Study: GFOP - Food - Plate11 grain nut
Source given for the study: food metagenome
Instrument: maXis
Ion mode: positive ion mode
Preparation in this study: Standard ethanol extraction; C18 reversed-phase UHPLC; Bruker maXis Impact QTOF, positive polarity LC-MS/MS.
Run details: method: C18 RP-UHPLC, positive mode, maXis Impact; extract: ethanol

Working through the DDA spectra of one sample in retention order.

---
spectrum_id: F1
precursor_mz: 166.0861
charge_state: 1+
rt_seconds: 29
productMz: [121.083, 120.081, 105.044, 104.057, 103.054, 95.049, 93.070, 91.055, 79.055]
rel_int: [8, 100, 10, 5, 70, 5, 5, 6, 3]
annotation: [null, "C8H10N+ phenylalanine immonium", null, null, "C8H7+ (CH5NO2 lost)", "C6H7O+ (C3H5NO lost)", "C7H9+ from *Cc1ccccc1", "C7H7+ benzyl/tropylium", "C6H7+ from *c1ccccc1"]
[M+H]+, C9H11NO2, NC(Cc1ccccc1)C(=O)O, Phenylalanine [level 2]. (Organic acids and derivatives / Carboxylic acids and derivatives)

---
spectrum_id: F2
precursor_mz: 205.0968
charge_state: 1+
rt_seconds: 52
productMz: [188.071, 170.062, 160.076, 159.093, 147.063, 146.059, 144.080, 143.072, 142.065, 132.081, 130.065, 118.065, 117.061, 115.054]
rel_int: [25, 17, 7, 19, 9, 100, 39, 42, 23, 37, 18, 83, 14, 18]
annotation: ["C11H10NO2+ (NH3 lost)", null, null, null, null, "C9H8NO+ (C2H5NO lost)", "C10H10N+ (CH3NO2 lost)", "C10H9N+•", "C10H8N+ (CH5NO2 lost)", "C9H10N+ from *Cc1c[nH]c2ccccc12", "C9H8N+ indolylmethyl (quinolinium)", "C8H8N+ from *c1c[nH]c2ccccc12", null, "C9H7+ (C2H6N2O2 lost)"]
[M+H]+, C11H12N2O2, NC(Cc1c[nH]c2ccccc12)C(=O)O, Tryptophan [level 2]. Class: Organoheterocyclic compounds / Indoles and derivatives.

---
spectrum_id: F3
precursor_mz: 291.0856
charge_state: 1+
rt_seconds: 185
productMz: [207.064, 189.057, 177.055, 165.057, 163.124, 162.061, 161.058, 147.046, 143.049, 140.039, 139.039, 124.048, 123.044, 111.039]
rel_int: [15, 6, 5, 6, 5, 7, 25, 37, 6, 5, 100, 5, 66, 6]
annotation: ["C11H11O4+ (C4H4O2 lost)", null, "C10H9O3+", null, null, null, null, null, "C10H7O+", null, "C7H7O3+", null, "C7H7O2+", null]
C15H14O6, seen as [M+H]+. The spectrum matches epicatechin, Oc1cc(O)c2c(c1)OC(c1ccc(O)c(O)c1)C(O)C2 (MSI level 2). The isomer 3`,4,4`,5,7-Pentahydroxyflavan (Oc1cc(O)c2c(c1)OC(c1ccc(O)c(O)c1)CC2O) fits about as well. Class: Phenylpropanoids and polyketides > Flavonoids.

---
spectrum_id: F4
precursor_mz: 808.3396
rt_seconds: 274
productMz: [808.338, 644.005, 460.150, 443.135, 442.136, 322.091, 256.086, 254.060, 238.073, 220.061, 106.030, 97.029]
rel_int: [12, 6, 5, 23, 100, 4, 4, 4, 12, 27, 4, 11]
No annotation.

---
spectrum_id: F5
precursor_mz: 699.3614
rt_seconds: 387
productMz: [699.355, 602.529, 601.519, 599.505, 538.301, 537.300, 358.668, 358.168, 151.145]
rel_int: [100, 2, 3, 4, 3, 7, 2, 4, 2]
Unassigned.
